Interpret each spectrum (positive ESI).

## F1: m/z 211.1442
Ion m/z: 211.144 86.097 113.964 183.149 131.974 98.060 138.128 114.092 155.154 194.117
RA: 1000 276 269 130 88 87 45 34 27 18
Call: Likely formula C11H18N2O2 ([M+H]+, ion C11H19N2O2+). Likely class: Carboxylic acids and derivatives. RT = 11 s.
Fragment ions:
  m/z 211.144 C11H19N2O2+ precursor
  m/z 194.117 C11H16NO2+ loss of NH3
  m/z 183.149 C10H19N2O+ loss of CO
  m/z 155.154 C9H19N2+ loss of C2O2
  m/z 138.128 C9H16N+ loss of C2H3NO2
  m/z 114.092 C6H12NO+ loss of C5H7NO
  m/z 98.060 C5H8NO+
  m/z 86.097 C5H12N+

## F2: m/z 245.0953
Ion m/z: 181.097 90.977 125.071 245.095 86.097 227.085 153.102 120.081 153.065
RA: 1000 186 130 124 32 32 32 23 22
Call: Likely formula C10H16N2O3S ([M+H]+, ion C10H17N2O3S+). RT = 68 s.
Fragment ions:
  m/z 245.095 C10H17N2O3S+ precursor
  m/z 181.097 C9H13N2O2+ loss of CH4OS
  m/z 125.071 C6H9N2O+
Ranked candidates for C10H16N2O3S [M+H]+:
  Cyclo(L-Pro-OMet), C[S+]([O-])CCC1NC(=O)C2CCCN2C1=O, p=24%
  something else, p=76%

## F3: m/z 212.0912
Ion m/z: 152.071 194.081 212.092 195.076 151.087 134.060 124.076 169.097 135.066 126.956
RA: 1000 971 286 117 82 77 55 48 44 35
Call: Likely formula C10H13NO4 ([M+H]+, ion C10H14NO4+). RT = 68 s.
Fragment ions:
  m/z 212.092 C10H14NO4+ precursor
  m/z 194.081 C10H12NO3+ loss of H2O
  m/z 152.071 C8H10NO2+ loss of C2H4O2
  m/z 135.066 C5H11O4+ loss of C5H3N
  m/z 134.060 C8H8NO+ loss of C2H6O3
  m/z 124.076 C7H10NO+ loss of C3H4O3
Ranked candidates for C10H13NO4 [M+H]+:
  CC(=O)OCc1c(CO)cnc(C)c1O, p=8%
  CC(=O)OCc1cnc(C)c(O)c1CO (in silico), p=3%
  something else, p=89%

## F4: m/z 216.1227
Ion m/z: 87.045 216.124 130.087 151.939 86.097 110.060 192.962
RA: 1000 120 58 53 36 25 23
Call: Composition C10H18NO4+; not identified further. RT = 70 s.
Fragment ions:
  m/z 216.124 C10H18NO4+ precursor
  m/z 130.087 C6H12NO2+ loss of C4H6O2
  m/z 87.045 C4H7O2+

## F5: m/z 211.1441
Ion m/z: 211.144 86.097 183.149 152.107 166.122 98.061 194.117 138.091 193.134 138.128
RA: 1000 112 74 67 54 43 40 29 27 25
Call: Composition C11H19N2O2+; not identified further. RT = 70 s.
Fragment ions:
  m/z 211.144 C11H19N2O2+ precursor
  m/z 194.117 C11H16NO2+ loss of NH3
  m/z 193.134 C11H17N2O+ loss of H2O
  m/z 183.149 C10H19N2O+ loss of CO
  m/z 166.122 C10H16NO+ loss of CH3NO
  m/z 152.107 C9H14NO+ loss of C2H5NO
  m/z 138.128 C9H16N+ loss of C2H3NO2
  m/z 138.091 C8H12NO+ loss of C3H7NO
  m/z 98.061 C5H8NO+
  m/z 86.097 C5H12N+
Ranked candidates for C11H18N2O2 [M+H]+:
  Cyclo(proline-leucine), CC(C)CC1NC(=O)C2CCCN2C1=O, p=8%
  CCCCC1NC(=O)C2CCCN2C1=O, p=4%
  something else, p=88%

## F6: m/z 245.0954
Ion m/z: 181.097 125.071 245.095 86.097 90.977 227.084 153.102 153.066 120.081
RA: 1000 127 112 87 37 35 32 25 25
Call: Likely formula C10H16N2O3S ([M+H]+, ion C10H17N2O3S+). Likely class: Carboxylic acids and derivatives. RT = 73 s.
Fragment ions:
  m/z 245.095 C10H17N2O3S+ precursor
  m/z 181.097 C9H13N2O2+ loss of CH4OS
  m/z 125.071 C6H9N2O+
  m/z 86.097 C5H12N+
Ranked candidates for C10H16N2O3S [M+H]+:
  Cyclo(L-Pro-OMet), C[S+]([O-])CCC1NC(=O)C2CCCN2C1=O, p=50%
  something else, p=50%

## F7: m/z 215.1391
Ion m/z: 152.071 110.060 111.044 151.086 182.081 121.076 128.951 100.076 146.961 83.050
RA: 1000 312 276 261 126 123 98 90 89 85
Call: Composition C10H19N2O3+; not identified further. RT = 81 s.
Fragment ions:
  m/z 152.071 C8H10NO2+ loss of C2H9NO
  m/z 151.086 C8H11N2O+ loss of C2H8O2
  m/z 121.076 C7H9N2+ loss of C3H10O3
  m/z 111.044 C6H7O2+
  m/z 110.060 C6H8NO+
  m/z 100.076 C5H10NO+
  m/z 83.050 C5H7O+

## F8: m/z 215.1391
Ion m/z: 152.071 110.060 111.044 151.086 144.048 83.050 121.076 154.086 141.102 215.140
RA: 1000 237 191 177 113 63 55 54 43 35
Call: Composition C10H19N2O3+; not identified further. RT = 86 s.
Fragment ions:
  m/z 215.140 C10H19N2O3+ precursor
  m/z 154.086 C8H12NO2+ loss of C2H7NO
  m/z 152.071 C8H10NO2+ loss of C2H9NO
  m/z 151.086 C8H11N2O+ loss of C2H8O2
  m/z 141.102 C7H13N2O+ loss of C3H6O2
  m/z 121.076 C7H9N2+ loss of C3H10O3
  m/z 111.044 C6H7O2+
  m/z 110.060 C6H8NO+
  m/z 83.050 C5H7O+

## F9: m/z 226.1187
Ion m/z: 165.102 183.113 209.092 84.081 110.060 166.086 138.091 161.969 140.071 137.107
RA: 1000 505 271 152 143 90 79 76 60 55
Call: Tentative composition C10H16N3O3+. RT = 87 s.
Fragment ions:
  m/z 209.092 C10H13N2O3+ loss of NH3
  m/z 183.113 C9H15N2O2+ loss of HNCO
  m/z 166.086 C9H12NO2+ loss of CH4N2O
  m/z 165.102 C9H13N2O+ loss of CH3NO2
  m/z 140.071 C7H10NO2+ loss of C3H6N2O
  m/z 138.091 C8H12NO+ loss of C2H4N2O2
  m/z 137.107 C8H13N2+ loss of C2H3NO3
  m/z 110.060 C6H8NO+
  m/z 84.081 C5H10N+

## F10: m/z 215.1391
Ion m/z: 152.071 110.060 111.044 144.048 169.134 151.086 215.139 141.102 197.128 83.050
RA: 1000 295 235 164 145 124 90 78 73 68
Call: Composition C10H19N2O3+; not identified further. RT = 91 s.
Fragment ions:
  m/z 215.139 C10H19N2O3+ precursor
  m/z 197.128 C10H17N2O2+ loss of H2O
  m/z 169.134 C9H17N2O+ loss of CH2O2
  m/z 152.071 C8H10NO2+ loss of C2H9NO
  m/z 151.086 C8H11N2O+ loss of C2H8O2
  m/z 141.102 C7H13N2O+ loss of C3H6O2
  m/z 111.044 C6H7O2+
  m/z 110.060 C6H8NO+
  m/z 83.050 C5H7O+

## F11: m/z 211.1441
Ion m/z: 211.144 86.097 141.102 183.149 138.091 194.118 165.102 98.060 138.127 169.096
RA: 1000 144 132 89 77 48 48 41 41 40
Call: Likely formula C11H18N2O2 ([M+H]+, ion C11H19N2O2+). RT = 100 s.
Fragment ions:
  m/z 211.144 C11H19N2O2+ precursor
  m/z 194.118 C11H16NO2+ loss of NH3
  m/z 183.149 C10H19N2O+ loss of CO
  m/z 169.096 C8H13N2O2+ loss of C3H6
  m/z 165.102 C9H13N2O+ loss of C2H6O
  m/z 141.102 C7H13N2O+ loss of C4H6O
  m/z 138.127 C9H16N+ loss of C2H3NO2
  m/z 138.091 C8H12NO+ loss of C3H7NO
  m/z 98.060 C5H8NO+
  m/z 86.097 C5H12N+
Ranked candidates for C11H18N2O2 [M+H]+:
  Cyclo(proline-leucine), CC(C)CC1NC(=O)C2CCCN2C1=O, p=44%
  3-(2-methylpropylidene)-6-propan-2-ylpiperazine-2,5-dione, CC(C)C=C1NC(=O)C(C(C)C)NC1=O, p=4%
  3-butan-2-yl-6-cyclopropylpiperazine-2,5-dione, CCC(C)C1NC(=O)C(C2CC2)NC1=O, p=3%
  something else, p=49%

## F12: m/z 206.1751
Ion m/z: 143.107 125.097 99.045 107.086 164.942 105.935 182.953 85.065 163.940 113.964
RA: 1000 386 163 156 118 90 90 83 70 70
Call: Composition C10H24NO3+; not identified further. RT = 121 s.
Fragment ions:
  m/z 143.107 C8H15O2+ loss of C2H9NO
  m/z 125.097 C8H13O+ loss of C2H11NO2
  m/z 107.086 C8H11+ loss of C2H13NO3
  m/z 99.045 C5H7O2+
  m/z 85.065 C5H9O+

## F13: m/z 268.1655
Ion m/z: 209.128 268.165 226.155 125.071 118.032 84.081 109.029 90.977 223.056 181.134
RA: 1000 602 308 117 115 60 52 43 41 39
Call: Likely formula C13H21N3O3 ([M+H]+, ion C13H22N3O3+). Likely class: Carboxylic acids and derivatives. RT = 134 s.
Fragment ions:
  m/z 268.165 C13H22N3O3+ precursor
  m/z 226.155 C11H20N3O2+ loss of C2H2O
  m/z 209.128 C11H17N2O2+ loss of C2H5NO
  m/z 125.071 C6H9N2O+
  m/z 109.029 C6H5O2+
  m/z 84.081 C5H10N+
Ranked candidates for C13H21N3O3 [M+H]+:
  CC(=O)NCCCCC1NC(=O)C2CCCN2C1=O (in silico), p=21%
  something else, p=79%

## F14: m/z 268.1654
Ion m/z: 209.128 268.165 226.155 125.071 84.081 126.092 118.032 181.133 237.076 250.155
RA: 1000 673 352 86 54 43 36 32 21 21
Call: Likely formula C13H21N3O3 ([M+H]+, ion C13H22N3O3+). Likely class: Carboxylic acids and derivatives. RT = 144 s.
Fragment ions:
  m/z 268.165 C13H22N3O3+ precursor
  m/z 226.155 C11H20N3O2+ loss of C2H2O
  m/z 209.128 C11H17N2O2+ loss of C2H5NO
  m/z 126.092 C7H12NO+
  m/z 125.071 C6H9N2O+
  m/z 84.081 C5H10N+
Ranked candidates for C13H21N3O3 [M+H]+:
  CC(=O)NCCCCC1NC(=O)C2CCCN2C1=O (in silico), p=21%
  something else, p=79%

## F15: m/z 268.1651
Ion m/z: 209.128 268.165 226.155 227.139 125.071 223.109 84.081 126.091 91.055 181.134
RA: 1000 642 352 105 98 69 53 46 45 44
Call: Likely formula C13H21N3O3 ([M+H]+, ion C13H22N3O3+). Likely class: Carboxylic acids and derivatives. RT = 149 s.
Fragment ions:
  m/z 268.165 C13H22N3O3+ precursor
  m/z 227.139 C11H19N2O3+ loss of C2H3N
  m/z 226.155 C11H20N3O2+ loss of C2H2O
  m/z 223.109 C11H15N2O3+ loss of C2H7N
  m/z 209.128 C11H17N2O2+ loss of C2H5NO
  m/z 181.134 C10H17N2O+ loss of C3H5NO2
  m/z 126.091 C7H12NO+
  m/z 125.071 C6H9N2O+
  m/z 91.055 C7H7+
  m/z 84.081 C5H10N+
Ranked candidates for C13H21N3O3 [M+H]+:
  CC(=O)NCCCCC1NC(=O)C2CCCN2C1=O (in silico), p=21%
  something else, p=79%

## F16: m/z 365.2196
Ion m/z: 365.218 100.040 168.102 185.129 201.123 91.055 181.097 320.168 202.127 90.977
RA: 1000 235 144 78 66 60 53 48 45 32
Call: Not annotated. RT = 152 s

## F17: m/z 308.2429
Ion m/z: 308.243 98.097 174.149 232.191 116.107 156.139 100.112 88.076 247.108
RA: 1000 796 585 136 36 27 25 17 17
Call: Likely formula C15H33NO5 ([M+H]+, ion C15H34NO5+). Likely class: Organooxygen compounds. RT = 153 s.
Fragment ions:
  m/z 308.243 C15H34NO5+ precursor
  m/z 232.191 C12H26NO3+ loss of C3H8O2
  m/z 174.149 C9H20NO2+
  m/z 116.107 C6H14NO+
  m/z 98.097 C6H12N+

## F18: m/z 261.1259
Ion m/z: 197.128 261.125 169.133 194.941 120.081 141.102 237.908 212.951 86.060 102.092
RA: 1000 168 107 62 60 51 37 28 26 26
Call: Likely formula C11H20N2O3S ([M+H]+, ion C11H21N2O3S+). RT = 153 s.
Fragment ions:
  m/z 261.125 C11H21N2O3S+ precursor
  m/z 197.128 C10H17N2O2+ loss of CH4OS
  m/z 169.133 C9H17N2O+ loss of C2H4O2S
  m/z 141.102 C7H13N2O+
  m/z 120.081 C8H10N+

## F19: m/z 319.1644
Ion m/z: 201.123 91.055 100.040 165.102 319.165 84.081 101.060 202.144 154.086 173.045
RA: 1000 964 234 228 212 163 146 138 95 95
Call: Likely formula C17H22N2O4 ([M+H]+, ion C17H23N2O4+). RT = 154 s.
Fragment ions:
  m/z 319.165 C17H23N2O4+ precursor
  m/z 201.123 C9H17N2O3+
  m/z 165.102 C9H13N2O+
  m/z 154.086 C8H12NO2+
  m/z 101.060 C5H9O2+
  m/z 100.040 C4H6NO2+
  m/z 91.055 C7H7+
  m/z 84.081 C5H10N+
Ranked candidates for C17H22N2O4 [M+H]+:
  Terragine B, O=C(Cc1ccccc1)N(O)CCCCCN1C(=O)CCC1=O, p=43%
  something else, p=57%

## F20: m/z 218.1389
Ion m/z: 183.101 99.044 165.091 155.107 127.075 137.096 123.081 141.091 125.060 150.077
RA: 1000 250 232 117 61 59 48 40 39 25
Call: Likely formula C10H16O4 ([M+NH4]+, ion C10H20NO4+). RT = 156 s.
Fragment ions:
  m/z 183.101 C10H15O3+ loss of H2O + NH3
  m/z 165.091 C10H13O2+ loss of 2 H2O + NH3
  m/z 155.107 C9H15O2+ loss of CH5NO2
  m/z 141.091 C8H13O2+ loss of C2H7NO2
  m/z 137.096 C9H13O+ loss of CH7NO3
  m/z 127.075 C7H11O2+ loss of C3H9NO2
  m/z 123.081 C8H11O+ loss of C2H9NO3
  m/z 99.044 C5H7O2+
Ranked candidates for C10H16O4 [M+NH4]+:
  6,9-dioxo-decanoic acid, CC(=O)CCC(=O)CCCCC(=O)O, p=22%
  something else, p=78%

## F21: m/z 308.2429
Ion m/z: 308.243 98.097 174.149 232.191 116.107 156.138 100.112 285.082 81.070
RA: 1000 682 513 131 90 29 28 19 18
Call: Likely formula C15H33NO5 ([M+H]+, ion C15H34NO5+). Likely class: Organooxygen compounds. RT = 158 s.
Fragment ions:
  m/z 308.243 C15H34NO5+ precursor
  m/z 232.191 C12H26NO3+ loss of C3H8O2
  m/z 174.149 C9H20NO2+
  m/z 156.138 C9H18NO+
  m/z 116.107 C6H14NO+
  m/z 100.112 C6H14N+
  m/z 98.097 C6H12N+

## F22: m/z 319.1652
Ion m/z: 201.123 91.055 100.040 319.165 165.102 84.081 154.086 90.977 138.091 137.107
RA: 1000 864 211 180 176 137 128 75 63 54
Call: Likely formula C17H22N2O4 ([M+H]+, ion C17H23N2O4+). RT = 159 s.
Fragment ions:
  m/z 319.165 C17H23N2O4+ precursor
  m/z 201.123 C9H17N2O3+
  m/z 165.102 C9H13N2O+
  m/z 154.086 C8H12NO2+
  m/z 138.091 C8H12NO+
  m/z 137.107 C8H13N2+
  m/z 100.040 C4H6NO2+
  m/z 91.055 C7H7+
  m/z 84.081 C5H10N+
Ranked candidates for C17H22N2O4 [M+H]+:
  Terragine B, O=C(Cc1ccccc1)N(O)CCCCCN1C(=O)CCC1=O, p=43%
  something else, p=57%

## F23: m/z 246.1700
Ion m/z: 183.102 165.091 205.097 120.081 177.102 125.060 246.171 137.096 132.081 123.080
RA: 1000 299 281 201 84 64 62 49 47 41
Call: Composition C12H24NO4+; not identified further. RT = 160 s.
Fragment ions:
  m/z 246.171 C12H24NO4+ precursor
  m/z 183.102 C10H15O3+ loss of C2H9NO
  m/z 165.091 C10H13O2+ loss of C2H11NO2
  m/z 137.096 C9H13O+
  m/z 125.060 C7H9O2+
  m/z 123.080 C8H11O+

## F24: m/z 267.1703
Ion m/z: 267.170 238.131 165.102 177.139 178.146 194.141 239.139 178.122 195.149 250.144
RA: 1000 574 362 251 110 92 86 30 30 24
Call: Likely formula C14H22N2O3 ([M+H]+, ion C14H23N2O3+). Likely class: Benzene and substituted derivatives. RT = 162 s.
Fragment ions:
  m/z 267.170 C14H23N2O3+ precursor
  m/z 250.144 C14H20NO3+ loss of NH3
  m/z 239.139 C12H19N2O3+ loss of C2H4
  m/z 195.149 C11H19N2O+ loss of C3H4O2
  m/z 178.122 C11H16NO+ loss of C3H7NO2
  m/z 177.139 C11H17N2+ loss of C3H6O3
  m/z 165.102 C9H13N2O+

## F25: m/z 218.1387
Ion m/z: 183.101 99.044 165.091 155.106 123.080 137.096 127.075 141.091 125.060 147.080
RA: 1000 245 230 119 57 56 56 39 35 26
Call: Likely formula C10H16O4 ([M+NH4]+, ion C10H20NO4+). RT = 162 s.
Fragment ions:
  m/z 183.101 C10H15O3+ loss of H2O + NH3
  m/z 165.091 C10H13O2+ loss of 2 H2O + NH3
  m/z 155.106 C9H15O2+ loss of CH5NO2
  m/z 137.096 C9H13O+ loss of CH7NO3
  m/z 127.075 C7H11O2+ loss of C3H9NO2
  m/z 123.080 C8H11O+ loss of C2H9NO3
  m/z 99.044 C5H7O2+
Ranked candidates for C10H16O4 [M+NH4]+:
  6,9-dioxo-decanoic acid, CC(=O)CCC(=O)CCCCC(=O)O, p=22%
  something else, p=78%

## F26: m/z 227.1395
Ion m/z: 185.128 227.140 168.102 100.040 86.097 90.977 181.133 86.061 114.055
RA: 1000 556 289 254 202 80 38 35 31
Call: Composition C11H19N2O3+; not identified further. RT = 165 s.
Fragment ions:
  m/z 227.140 C11H19N2O3+ precursor
  m/z 185.128 C9H17N2O2+ loss of C2H2O
  m/z 168.102 C9H14NO2+ loss of C2H5NO
  m/z 100.040 C4H6NO2+
  m/z 86.097 C5H12N+

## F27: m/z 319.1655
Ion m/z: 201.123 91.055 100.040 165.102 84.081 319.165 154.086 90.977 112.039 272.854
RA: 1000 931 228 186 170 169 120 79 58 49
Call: Likely formula C17H22N2O4 ([M+H]+, ion C17H23N2O4+). RT = 165 s.
Fragment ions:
  m/z 319.165 C17H23N2O4+ precursor
  m/z 201.123 C9H17N2O3+
  m/z 165.102 C9H13N2O+
  m/z 154.086 C8H12NO2+
  m/z 112.039 C5H6NO2+
  m/z 100.040 C4H6NO2+
  m/z 91.055 C7H7+
  m/z 84.081 C5H10N+
Ranked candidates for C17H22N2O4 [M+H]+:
  Terragine B, O=C(Cc1ccccc1)N(O)CCCCCN1C(=O)CCC1=O, p=43%
  something else, p=57%

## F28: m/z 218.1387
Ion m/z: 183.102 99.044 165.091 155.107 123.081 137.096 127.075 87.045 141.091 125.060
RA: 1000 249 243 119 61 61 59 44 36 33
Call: Likely formula C10H16O4 ([M+NH4]+, ion C10H20NO4+). RT = 167 s.
Fragment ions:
  m/z 183.102 C10H15O3+ loss of H2O + NH3
  m/z 165.091 C10H13O2+ loss of 2 H2O + NH3
  m/z 155.107 C9H15O2+ loss of CH5NO2
  m/z 137.096 C9H13O+ loss of CH7NO3
  m/z 127.075 C7H11O2+ loss of C3H9NO2
  m/z 123.081 C8H11O+ loss of C2H9NO3
  m/z 99.044 C5H7O2+
  m/z 87.045 C4H7O2+
Ranked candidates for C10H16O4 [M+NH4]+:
  6,9-dioxo-decanoic acid, CC(=O)CCC(=O)CCCCC(=O)O, p=22%
  something else, p=78%

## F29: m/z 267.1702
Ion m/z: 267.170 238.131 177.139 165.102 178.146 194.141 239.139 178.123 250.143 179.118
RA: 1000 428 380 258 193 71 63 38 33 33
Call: Likely formula C14H22N2O3 ([M+H]+, ion C14H23N2O3+). RT = 168 s.
Fragment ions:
  m/z 267.170 C14H23N2O3+ precursor
  m/z 250.143 C14H20NO3+ loss of NH3
  m/z 239.139 C12H19N2O3+ loss of C2H4
  m/z 179.118 C10H15N2O+ loss of C4H8O2
  m/z 178.123 C11H16NO+ loss of C3H7NO2
  m/z 177.139 C11H17N2+ loss of C3H6O3
  m/z 165.102 C9H13N2O+

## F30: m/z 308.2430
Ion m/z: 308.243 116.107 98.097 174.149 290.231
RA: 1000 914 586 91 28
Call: Likely formula C15H33NO5 ([M+H]+, ion C15H34NO5+). RT = 169 s.
Fragment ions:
  m/z 308.243 C15H34NO5+ precursor
  m/z 174.149 C9H20NO2+
  m/z 116.107 C6H14NO+
  m/z 98.097 C6H12N+

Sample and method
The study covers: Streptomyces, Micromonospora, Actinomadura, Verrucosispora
MS platform: Q Exactive
Strain: PTE-009
Extract: ethyl acetate
Medium: medium A1
Time: 7 days
Method: Q Exactive, C18, positive mode
Material: bacterial culture crude extract
Study: Bacterial extracts from Spur Estremadura
